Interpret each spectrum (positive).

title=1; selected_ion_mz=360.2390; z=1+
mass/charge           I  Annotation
    69.0703          43     C5H9+
    81.0701         114     C6H9+
    83.0494          61    C5H7O+
    86.0966         250   C5H12N+
    93.0700         145     C7H9+
    95.0856          82    C7H11+
   105.0336         391    C7H5O+
   105.0700          58     C8H9+
   107.0856          83    C8H11+
   109.1013          83    C8H13+
   119.0857          67    C9H11+
   121.0650          63    C8H9O+
   121.1013          87
   123.0806          52   C8H11O+
   123.1170          98    C9H15+
   132.1021         199 C6H14NO2+
   133.1013         112   C10H13+
   135.1170          74   C10H15+
   147.1170         189   C11H15+
   151.1120          46  C10H15O+
   163.0756         999 C10H11O2+
   164.0789         107
   165.1276          62  C11H17O+
   175.1119          52  C12H15O+
   193.1224          49 C12H17O2+
   260.2013          75 C17H26NO+
   306.2063          76 C18H28NO3+ loss of 3 H2O
   342.2281          57 C18H32NO5+ loss of H2O
Assignment: Best ion formula, uncertain: C18H34NO6+. This ion alone may not settle the call. Elutes at 167 s.

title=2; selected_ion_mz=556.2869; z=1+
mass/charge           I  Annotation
    70.0655         173    C4H8N+
    72.0811         138   C4H10N+
    86.0966         955   C5H12N+
   116.0709         172 C5H10NO2+
   120.0810         337   C8H10N+
   126.0220          88
   136.0759         103  C8H10NO+
   152.0707          90 C8H10NO2+
   169.1340          93 C9H17N2O+
   180.1021         999 C10H14NO2+
   184.0735          95
   187.1442         178 C9H19N2O2+
   188.0918         137 C8H14NO4+
   200.0918         158 C9H14NO4+
   206.1176          90 C12H16NO2+
   221.1286         282 C12H17N2O2+
   249.1237         138 C13H17N2O3+
   251.1396         166 C13H19N2O3+
   265.1550         427 C14H21N2O3+
   269.1500          81 C13H21N2O4+
   271.2061          80  C19H27O+
   279.1342         179 C14H19N2O4+
   293.1501         210 C15H21N2O4+
   293.1862         130 C16H25N2O3+
   295.1658         235 C15H23N2O4+
   301.1761         122 C14H25N2O5+
   313.1762         163 C15H25N2O5+
   329.1711          97 C15H25N2O6+
Assignment: Ion C26H42N3O10+, likely [M+H]+ of C26H41N3O10; structure open. Elutes at 172 s.
Chance of each structure for C26H41N3O10 [M+H]+: COC(=O)C(Cc1ccccc1)NC(=O)C(CC(C)C)NC(=O)C(NCC(=O)C(O)C(O)C(O)CO)C(C)O (in silico): 0.17; not listed: 0.83

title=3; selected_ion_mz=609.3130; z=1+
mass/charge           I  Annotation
    70.0655         196    C4H8N+
    74.0604          85   C3H8NO+
    86.0966         298   C5H12N+
   107.0492         148    C7H7O+
   110.0601          78   C6H8NO+
   116.0707         999 C5H10NO2+
   120.0809         639   C8H10N+
   126.0222         107
   152.0707          83 C8H10NO2+
   169.1338          84 C9H17N2O+
   170.0813         215 C8H12NO3+
   177.0549          75  C10H9O3+
   187.1443          98 C9H19N2O2+
   188.0919         203 C8H14NO4+
   206.1025         424 C8H16NO5+
   211.1444          70 C11H19N2O2+
   215.1391          78 C10H19N2O3+
   221.1286         342 C12H17N2O2+
   239.1397          94 C12H19N2O3+
   249.1238         141 C13H17N2O3+
   263.1393         708 C14H19N2O3+
   264.1427         130
   265.1551         621 C14H21N2O3+
   283.1659         192 C14H23N2O4+
   293.1496         402 C15H21N2O4+
   301.1762         164 C14H25N2O5+
   319.1865         122 C14H27N2O6+
   347.1823          78 C15H27N2O7+
Assignment: Ion C29H45N4O10+, likely [M+H]+ of C29H44N4O10; structure open. Likely class: Carboxylic acids and derivatives. Elutes at 168 s.

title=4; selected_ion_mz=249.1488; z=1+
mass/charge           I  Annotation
    69.0703         280     C5H9+
    81.0702         273     C6H9+
    93.0700         363     C7H9+
    95.0857         929    C7H11+
   105.0701         279     C8H9+
   107.0857         322    C8H11+
   119.0857         385    C9H11+
   121.0650         394    C8H9O+
   121.1015         248
   123.0806         340   C8H11O+
   133.1014         214   C10H13+
   135.0443         345   C8H7O2+
   135.0807         256   C9H11O+
   145.1014         269   C11H13+
   147.0807         329  C10H11O+
   149.0964         405  C10H13O+
   159.1171         279 C12H15+ loss of C3H6O3
   161.0964         273 C11H13O+ loss of C4H8O2
   161.1328         290 C12H17+ loss of C3H4O3
   165.0912         312 C10H13O2+ loss of C5H8O
   175.1481         209 C13H19+ loss of C2H2O3
   185.1329         349 C14H17+ loss of CH2O2 + H2O
   187.1117         254 C13H15O+ loss of C2H6O2
   189.1277         310 C13H17O+ loss of C2H4O2
   203.1433         959 C14H19O+ loss of CH2O2
   205.1225         339 C13H17O2+ loss of C2H4O
   231.1383         510 C15H19O2+ loss of H2O
   249.1488         999 C15H21O3+ (precursor)
Assignment: Ion formula C15H21O3+; adduct and structure open. May be an in-source fragment. Elutes at 161 s.

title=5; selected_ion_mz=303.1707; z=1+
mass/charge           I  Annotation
    84.0810          31
   124.0759         220  C7H10NO+
   180.1021         999 C10H14NO2+
   181.1054         107
   303.1706          46 C17H23N2O3+ (precursor)
Assignment: Best ion formula, uncertain: C17H23N2O3+. Elutes at 169 s.

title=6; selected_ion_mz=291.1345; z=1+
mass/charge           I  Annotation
    55.0548         128     C4H7+
    67.0546         135     C5H7+
    72.0811         888   C4H10N+
    79.0545         126     C6H7+
    81.0702         324     C6H9+
    86.0966         200   C5H12N+
    93.0700         163     C7H9+
    95.0493         131    C6H7O+
    95.0856         174    C7H11+
   105.0701         168     C8H9+
   107.0857         126    C8H11+
   109.0650         166    C7H9O+
   109.1013         115    C8H13+
   119.0858         145    C9H11+
   121.0650         171    C8H9O+
   121.1015         115
   131.0858         166   C10H11+
   133.1013         135   C10H13+
   135.1169         175   C10H15+
   146.0602         999   C9H8NO+
   149.0962         153  C10H13O+
   161.1327         129   C12H17+
   174.0552         228 C10H8NO2+
   239.1644         151
   245.1288         775 C14H17N2O2+ loss of CH2O2
   246.1326         132
   257.1388         179
   273.1850         158
Assignment: Ion C15H19N2O4+, likely [M+H]+ of C15H18N2O4; structure open. Elutes at 173 s.

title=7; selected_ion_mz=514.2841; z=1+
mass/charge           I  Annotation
    55.0549          47     C4H7+
    70.0656         135    C4H8N+
    72.0812          72   C4H10N+
    86.0967          86   C5H12N+
    93.0700          50     C7H9+
    95.0858          86    C7H11+
   116.0709         106 C5H10NO2+
   120.0810          92   C8H10N+
   126.0222         999 C2H8NO3S+
   145.1013          64   C11H13+
   157.1015          56   C12H13+
   201.1236          82
   208.0642         715 C7H14NO4S+
   209.0675          47
   209.1328         102   C16H17+
   211.1485         219   C16H19+
   225.1607         106
   227.1434          59  C16H19O+
   235.1487          50   C18H19+
   252.1877          48
   253.1589         178  C18H21O+
   253.1956          56   C19H25+
   261.1643         178   C20H21+
   317.2267         125   C24H29+
   335.2375         820  C24H31O+
   336.2408         210
   353.2484          74 C24H33O2+
   460.2527         102 C26H38NO4S+ loss of 3 H2O
Assignment: Ion formula C26H44NO7S+; adduct and structure open. Likely class: Steroids and steroid derivatives. Elutes at 162 s.

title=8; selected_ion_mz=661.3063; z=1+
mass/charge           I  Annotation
    70.0656         539    C4H8N+
    72.0811         179   C4H10N+
    86.0965         280   C5H12N+
   116.0707         238 C5H10NO2+
   138.0528         483 C5H9NNaO2+
   143.0318         223 C4H8NaO4+
   177.0548         278  C10H9O3+
   188.0685         599 C9H11NNaO2+
   207.1105         261 C9H16N2NaO2+
   209.0900         153 C8H14N2NaO3+
   211.1053         228 C8H16N2NaO3+
   214.0689         221 C7H13NNaO5+
   253.1165         236 C10H18N2NaO4+
   258.0956         209 C9H17NNaO6+
   285.1214         313 C14H18N2NaO3+
   301.1525         999 C15H22N2NaO3+
   312.1687         305 C16H23N3NaO2+
   356.1583         312 C17H23N3NaO4+
   358.1743         966 C17H25N3NaO4+
   398.2055         827 C20H29N3NaO4+
   399.2089         150
   400.1852         477 C19H27N3NaO5+
   402.1998         146 C19H29N3NaO5+
   453.2119         181
   455.2269         520
   497.2383         393
   499.2529         321 C24H36N4NaO6+
   661.3047         221 C30H46N4NaO11+ (precursor)
Assignment: Ion C30H46N4NaO11+, likely [M+Na]+ of C30H46N4O11; structure open. Likely class: Carboxylic acids and derivatives. Elutes at 159 s.
Chance of each structure for C30H46N4O11 [M+Na]+: CC(C)CC(NC(=O)C(NCC(=O)C(O)C(O)C(O)CO)C(C)O)C(=O)NC(Cc1ccccc1)C(=O)N1CCCC1C(=O)O (in silico): 0.15; not listed: 0.85

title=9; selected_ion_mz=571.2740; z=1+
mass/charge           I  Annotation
    70.0655         371    C4H8N+
    72.0811         115   C4H10N+
    84.0810         123   C5H10N+
    86.0966         373   C5H12N+
    95.0492          66    C6H7O+
   107.0855         108    C8H11+
   110.0714          71   C5H8N3+
   116.0708         138 C5H10NO2+
   119.0857          62    C9H11+
   120.0809         149   C8H10N+
   125.0962          77   C8H13O+
   138.0527         350 C5H9NNaO2+
   168.0633         101 C6H11NNaO3+
   180.1019          78 C10H14NO2+
   188.0683         433 C9H11NNaO2+
   198.0526         134 C10H9NNaO2+
   206.1176         144 C12H16NO2+
   215.1395         192 C10H19N2O3+
   285.1213          94 C14H18N2NaO3+
   301.1526         919 C15H22N2NaO3+
   302.1559         165
   312.1918         276 C15H26N3O4+
   358.1739         190 C17H25N3NaO4+
   398.2052         999 C20H29N3NaO4+
   399.2086         294
   430.1947          95 C20H29N3NaO6+
   455.2258         101 C22H32N4NaO5+
   571.2745         228 C27H40N4NaO8+ (precursor)
Assignment: Ion C27H40N4NaO8+, likely [M+Na]+ of C27H40N4O8; structure open. This ion alone may not settle the call. Elutes at 167 s.

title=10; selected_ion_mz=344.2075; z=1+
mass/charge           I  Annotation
    67.0547         127     C5H7+
    72.0812         295   C4H10N+
    81.0702         214     C6H9+
    84.0810         305   C5H10N+
    85.0286         430   C4H5O2+
    86.0966         608   C5H12N+
    93.0700         128     C7H9+
    95.0857         299    C7H11+
    98.0602         141   C5H8NO+
    99.0806         132   C6H11O+
   105.0337         855    C7H5O+
   106.0370         141
   107.0856         165    C8H11+
   119.0858         281    C9H11+
   121.1014         154
   123.0443         202   C7H7O2+
   125.0964         999   C8H13O+
   132.1022         222 C6H14NO2+
   137.0965         271   C9H13O+
   163.0756         947 C10H11O2+
   164.0790         313
   165.0914         135 C10H13O2+
   185.1651         384
   217.1336         216
   245.1290         360
   247.1333         274 C15H19O3+ loss of C2H11NO3
   291.1956         168
   344.2082         336 C17H30NO6+ (precursor)
Assignment: acylcarnitine; CAR 10:2;O2; C17H29NO6; [M+H]+. Elutes at 158 s.

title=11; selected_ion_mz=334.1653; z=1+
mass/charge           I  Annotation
   107.0493         332    C7H7O+
   133.0650         641    C9H9O+
   134.0683          55
   145.0650         241   C10H9O+
   149.0599          63   C9H9O2+
   150.0632          43
   161.0599          57  C10H9O2+
   179.0704          71 C10H11O3+
   187.0755         310 C12H11O2+
   188.0789          34
   205.0862         183 C12H13O3+
   239.1069          60 C16H15O2+ loss of C2H9NO3
   263.1070         168 C18H15O2+ loss of H9NO3
   264.1104          36
   281.1176         999 C18H17O3+ loss of 2 H2O + NH3
   282.1208         205
Assignment: Ion C18H24NO5+, likely [M+NH4]+ of C18H20O5; structure open. Elutes at 173 s.

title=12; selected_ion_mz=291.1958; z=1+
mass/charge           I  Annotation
    69.0704         558     C5H9+
    72.0812         270
    79.0545         285     C6H7+
    81.0702         486     C6H9+
    93.0700         360     C7H9+
    95.0492         201    C6H7O+
    95.0857         287    C7H11+
    97.0649         298    C6H9O+
    98.0601         227
   105.0700         218     C8H9+
   107.0856         300    C8H11+
   109.0651         308    C7H9O+
   119.0858         387    C9H11+
   121.1015         375
   123.0807         212   C8H11O+
   131.0859         239   C10H11+
   131.1294         305
   133.1015         394   C10H13+
   135.0809         218   C9H11O+
   135.1170         270   C10H15+
   145.1014         279   C11H13+
   147.1172         194   C11H15+
   159.1172         191   C12H15+
   163.1120         358  C11H15O+
   192.1021         469
   208.2060         228
   273.1846         233 C18H25O2+ loss of H2O
   291.1957         999 C18H27O3+ (precursor)
Assignment: Ion formula C18H27O3+; adduct and structure open. Elutes at 158 s.

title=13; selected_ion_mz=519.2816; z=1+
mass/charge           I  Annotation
    70.0656         198    C4H8N+
    72.0811          46   C4H10N+
    84.0810          33
    86.0966         338   C5H12N+
    98.0603          98   C5H8NO+
   107.0493          69    C7H7O+
   110.0715          41   C5H8N3+
   112.1123          32
   116.0708         999 C5H10NO2+
   117.0742          45
   120.0810         896   C8H10N+
   121.0844          61
   126.0222          38
   149.0599          42   C9H9O2+
   162.0553          46  C9H8NO2+
   167.1181          57 C9H15N2O+
   183.1494          81 C10H19N2O+
   206.1179         240 C12H16NO2+
   211.1444         733 C11H19N2O2+
   212.1480          72
   229.1551         276 C11H21N2O3+
   230.1581          44
   239.1394         539 C12H19N2O3+
   240.1430          62
   257.1498         144 C12H21N2O4+
   263.1394         617 C14H19N2O3+
   264.1432         103
   386.2081          55 C21H28N3O4+
Assignment: Ion C26H39N4O7+, likely [M+H]+ of C26H38N4O7; structure open. Likely class: Carboxylic acids and derivatives. Elutes at 160 s.

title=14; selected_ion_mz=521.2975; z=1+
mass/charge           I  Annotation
    70.0656          67    C4H8N+
    86.0966          87   C5H12N+
   100.0758         294  C5H10NO+
   116.0708         396 C5H10NO2+
   118.0864         999 C5H12NO2+
   119.0898          47
   120.0810         240   C8H10N+
   128.0708          50 C6H10NO2+
   145.0973          57 C6H13N2O2+
   187.1443          48 C9H19N2O2+
   215.1396          30
   231.1707         615 C11H23N2O3+
   232.1742          62
   259.1656         248 C12H23N2O4+
   263.1394         316 C14H19N2O3+
   264.1433          52
   406.2348          46 C21H32N3O5+
Assignment: Ion C26H41N4O7+, likely [M+H]+ of C26H40N4O7; structure open. Likely class: Carboxylic acids and derivatives. Elutes at 163 s.

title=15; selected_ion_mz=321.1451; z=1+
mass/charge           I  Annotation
    69.0703          40     C5H9+
    81.0701          80     C6H9+
    83.0494          37
    86.0966         728   C5H12N+
    87.0999          36
    93.0700          77     C7H9+
    95.0492          33
    95.0856          52    C7H11+
   106.0652         105    C7H8N+
   107.0856          44    C8H11+
   109.1012          42    C8H13+
   121.1013          70
   123.1169          67    C9H15+
   133.1013          35
   134.0601          47   C8H8NO+
   145.1012          33
   146.0603          56   C9H8NO+
   149.0963          64  C10H13O+
   162.0551         999  C9H8NO2+
   163.0584         101
   164.0707         195 C9H10NO2+
   190.0500         334 C10H8NO3+
   191.0532          34
   191.0706          41 C11H11O3+
   207.0762          41 C10H11N2O3+
   275.1393         567 C15H19N2O3+ loss of CH2O2
   276.1429          86
   321.1445          49 C16H21N2O5+ (precursor)
Assignment: Ion C16H21N2O5+, likely [M+H]+ of C16H20N2O5; structure open. Elutes at 172 s.

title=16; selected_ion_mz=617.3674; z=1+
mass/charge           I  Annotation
    70.0655         374    C4H8N+
    72.0811          44   C4H10N+
    86.0966         200   C5H12N+
   116.0707          56 C5H10NO2+
   120.0809         140   C8H10N+
   130.0500          71  C5H8NO3+
   136.0759          40
   145.0284          61   C9H5O2+
   147.0766         332 C5H11N2O3+
   177.0548         305  C10H9O3+
   178.0581          36
   227.1030          44 C10H15N2O4+
   233.1650         174 C14H21N2O+
   244.1294         999 C10H18N3O4+
   245.1326          81
   261.1602          82 C15H21N2O2+
   277.1917          35
Assignment: Ion formula C31H49N6O7+; adduct and structure open. Elutes at 167 s.

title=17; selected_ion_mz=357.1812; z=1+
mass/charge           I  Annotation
    69.0703         116     C5H9+
    70.0655          51    C4H8N+
    74.0240         207  C2H4NO2+
    81.0701         108     C6H9+
    84.0810          49   C5H10N+
    86.0966         422   C5H12N+
    93.0700          91     C7H9+
    95.0857         100    C7H11+
    96.0445         323   C5H6NO+
   103.0543         106     C8H7+
   105.0700         302     C8H9+
   107.0856          75    C8H11+
   109.1014          90    C8H13+
   111.0805          76   C7H11O+
   112.0758          75  C6H10NO+
   116.0707          58 C5H10NO2+
   121.1013          76
   130.0865         299 C6H12NO2+
   131.0493          86    C9H7O+
   132.1021          87 C6H14NO2+
   187.1482         119   C14H19+
   216.1385          92 C14H18NO+
   223.1694          68
   231.1496          78 C14H19N2O+
   234.1493          59 C14H20NO2+
   259.1445         109 C15H19N2O2+ loss of C5H6O2
   295.0720         112
   357.1814         999 C20H25N2O4+ (precursor)
Assignment: Formula only (level 4): C20H24N2O4, [M+H]+. Elutes at 170 s.

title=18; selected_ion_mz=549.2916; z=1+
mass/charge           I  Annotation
    70.0655          63    C4H8N+
    86.0966         181   C5H12N+
   100.0758         335  C5H10NO+
   116.0707         632 C5H10NO2+
   120.0809         335   C8H10N+
   121.0842          32
   146.0813         999 C6H12NO3+
   147.0845          62
   173.0922          33
   259.1654         596 C12H23N2O4+
   260.1690          83
   263.1392         512 C14H19N2O3+
   264.1427          80
   287.1603         324 C13H23N2O5+
   288.1640          43
Assignment: Ion formula C27H41N4O8+; adduct and structure open. Likely class: Carboxylic acids and derivatives. Elutes at 168 s.

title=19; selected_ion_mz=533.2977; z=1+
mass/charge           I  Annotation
    70.0656         151    C4H8N+
    86.0966         219   C5H12N+
   112.0758         418  C6H10NO+
   113.0790          32
   116.0708         999 C5H10NO2+
   117.0741          55
   120.0810         726   C8H10N+
   121.0844          62
   126.0222          82
   130.0865         411 C6H12NO2+
   157.0969          33
   197.1652          33
   225.1601         900 C12H21N2O2+
   226.1638         103
   243.1707         296 C12H23N2O3+
   244.1749          38
   253.1551         504 C13H21N2O3+
   254.1589          73
   263.1394         950 C14H19N2O3+
   264.1429         125
   271.1657         152 C13H23N2O4+
   400.2236          66 C22H30N3O4+
Assignment: Ion C27H41N4O7+, likely [M+H]+ of C27H40N4O7; structure open. Elutes at 163 s.

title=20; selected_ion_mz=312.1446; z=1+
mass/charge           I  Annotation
    81.0701          67     C6H9+
    84.0809          46   C5H10N+
    93.0700          39
    95.0856          45    C7H11+
   107.0857          32
   110.0601          40   C6H8NO+
   120.0810          34
   121.1012          37
   124.0759         999  C7H10NO+
   125.0792          70
   126.0914          76  C7H12NO+
   133.1012          33
   138.0916         153  C8H12NO+
   149.0963          32
   154.0864         350 C8H12NO2+
   166.0865         330 C9H12NO2+
   167.0897          31
   180.1019          36
   182.0815          78 C9H12NO3+
   206.1176          53 C12H16NO2+
   234.1128         150 C13H16NO3+ loss of C2H6O3
   235.1164          30
   248.1285          68 C14H18NO3+ loss of CH2O2 + H2O
   276.1234         116 C15H18NO4+ loss of 2 H2O
   294.1337         218 C15H20NO5+ loss of H2O
   295.1377          53
   312.1442         142 C15H22NO6+ (precursor)
Assignment: Ion formula C15H22NO6+; adduct and structure open. Elutes at 168 s.
Chance of each structure for C15H21NO6 [M+H]+: Domoic acid, CC(=CC=CC(C)C(=O)O)C1CNC(C(=O)O)C1CC(=O)O: 0.14; not listed: 0.86

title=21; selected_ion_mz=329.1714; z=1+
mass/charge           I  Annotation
    70.0655         196    C4H8N+
    86.0966         355   C5H12N+
   110.0602          34
   116.0708         549 C5H10NO2+
   124.0759          45  C7H10NO+
   126.0551          88  C6H8NO2+
   128.0709          30
   132.1021          40 C6H14NO2+
   140.0708          84 C7H10NO2+
   142.0865          57 C7H12NO2+
   152.0708         924 C8H10NO2+
   152.1071          70  C9H14NO+
   153.0741          87
   154.0865          60 C8H12NO2+
   170.0814         999 C8H12NO3+
   171.0847          87
   180.0657          76 C9H10NO3+
   182.1177          62 C10H16NO2+
   186.1127          69 C9H16NO3+
   197.0923          98 C9H13N2O3+
   198.0762          56 C9H12NO4+
   265.1549          99 C14H21N2O3+ loss of CH2O2 + H2O
   283.1656         104 C14H23N2O4+ loss of CH2O2
   311.1605          69 C15H23N2O5+ loss of H2O
   329.1709          39 C15H25N2O6+ (precursor)
Assignment: Ion C15H25N2O6+, likely [M+H]+ of C15H24N2O6; structure open. Elutes at 157 s.

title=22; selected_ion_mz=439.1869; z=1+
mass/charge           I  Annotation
    70.0655          79    C4H8N+
    72.0812         624   C4H10N+
    81.0701          48     C6H9+
    86.0966          50   C5H12N+
    98.0602          47   C5H8NO+
   126.0221          98
   137.0599         351   C8H9O2+
   161.0712          71  C9H9N2O+
   177.0549          47  C10H9O3+
   184.0736          58
   201.0548         469  C12H9O3+
   202.0582          65
   205.0973         113 C11H13N2O2+
   233.0924         999 C12H13N2O3+
   234.0960          75
   244.0608          45 C13H10NO4+
   253.0862          84 C16H13O3+
   256.0608         226 C14H10NO4+
   265.0864          85 C17H13O3+
   291.0657          92 C18H11O4+
   295.0971          72 C18H15O4+
   296.1003          52
   298.1068          49
   323.0919         332 C19H15O5+
   324.0948          74
   422.1604         242 C24H24NO6+ loss of NH3
   423.1641          68
   439.1870         263 C24H27N2O6+ (precursor)
Assignment: Best ion formula, uncertain: C24H27N2O6+. Elutes at 167 s.

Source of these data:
Species: Mus musculus
Instrument: Q Exactive
This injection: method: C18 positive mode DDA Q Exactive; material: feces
Project: Maternal Infant Mouse Antibiotics
